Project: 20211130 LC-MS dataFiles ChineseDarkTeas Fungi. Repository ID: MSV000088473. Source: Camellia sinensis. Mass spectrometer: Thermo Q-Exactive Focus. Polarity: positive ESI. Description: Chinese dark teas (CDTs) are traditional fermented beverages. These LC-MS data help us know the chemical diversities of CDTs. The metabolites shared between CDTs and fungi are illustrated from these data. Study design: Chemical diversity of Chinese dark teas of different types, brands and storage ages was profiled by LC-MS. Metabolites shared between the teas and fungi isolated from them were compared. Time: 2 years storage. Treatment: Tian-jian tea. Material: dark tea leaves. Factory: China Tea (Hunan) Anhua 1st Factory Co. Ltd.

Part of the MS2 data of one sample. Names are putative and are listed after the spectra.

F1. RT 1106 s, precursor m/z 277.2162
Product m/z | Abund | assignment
57.0702 | 51 | C4H9+
64.9963 | 10 | 
67.0545 | 17 | C5H7+
79.0545 | 14 | C6H7+
91.0542 | 16 | C7H7+
93.0699 | 15 | C7H9+
95.0492 | 17 | C6H7O+
145.1024 | 11 | C11H13+
147.1164 | 14 | C11H15+
179.1065 | 14 | C11H15O2+ (C7H14 lost)
235.1690 | 25 | C15H23O2+ (C3H6 lost)
262.7683 | 13 | 
277.2166 | 100 | C18H29O2+ precursor
F2. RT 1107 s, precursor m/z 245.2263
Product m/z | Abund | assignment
55.0546 | 4 | C4H7+
61.0134 | 4 | 
67.0546 | 14 | C5H7+
69.0701 | 3 | C5H9+
79.0543 | 13 | C6H7+
81.0701 | 13 | C6H9+
91.0542 | 15 | C7H7+
93.0697 | 6 | C7H9+
93.0751 | 3 | 
95.0858 | 6 | C7H11+
105.0695 | 10 | C8H9+
117.9731 | 3 | 
119.0861 | 5 | C9H11+
121.1012 | 5 | C9H13+
133.1015 | 5 | C10H13+
147.1170 | 4 | C11H15+ (C7H14 lost)
161.1325 | 14 | C12H17+ (C6H12 lost)
163.1483 | 6 | C12H19+ (C6H10 lost)
175.1479 | 5 | C13H19+ (C5H10 lost)
245.2266 | 100 | C18H29+ precursor
F3. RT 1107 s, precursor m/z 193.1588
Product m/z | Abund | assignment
57.9169 | 4 | 
69.0701 | 19 | C5H9+
71.0498 | 5 | C4H7O+
81.0696 | 7 | C6H9+
93.0701 | 9 | C7H9+
95.0493 | 12 | C6H7O+ (C7H14 lost)
95.0857 | 8 | C7H11+ (C6H10O lost)
105.0700 | 7 | C8H9+ (C5H12O lost)
109.0651 | 60 | C7H9O+ (C6H12 lost)
109.1014 | 9 | C8H13+ (C5H8O lost)
119.0862 | 6 | C9H11+ (C4H10O lost)
120.1425 | 5 | 
123.1168 | 7 | C9H15+ (C4H6O lost)
133.1013 | 9 | C10H13+ (C3H8O lost)
135.1169 | 28 | C10H15+ (C3H6O lost)
137.0959 | 7 | C9H13O+ (C4H8 lost)
149.1319 | 8 | C11H17+ (C2H4O lost)
175.1480 | 42 | C13H19+ (H2O lost)
185.1431 | 5 | 
193.1589 | 100 | C13H21O+ precursor

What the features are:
F1 (277.2162): The ion is C18H29O2+.
F2 (245.2263): The ion is C18H29+.
F3 (193.1588): The ion is C13H21O+.
Candidates for C13H20O [M+H]+, with the chance of each: Ionone, CC(=O)C=CC1C(C)=CCCC1(C)C (39%) | pseudoionone, CC(=O)C=CC=C(C)CCC=C(C)C (10%) | 7-methyl-4-propan-2-yl-1,3,3a,4,5,7a-hexahydroinden-2-one, CC1=CCC(C(C)C)C2CC(=O)CC12 (4%) | other (47%)
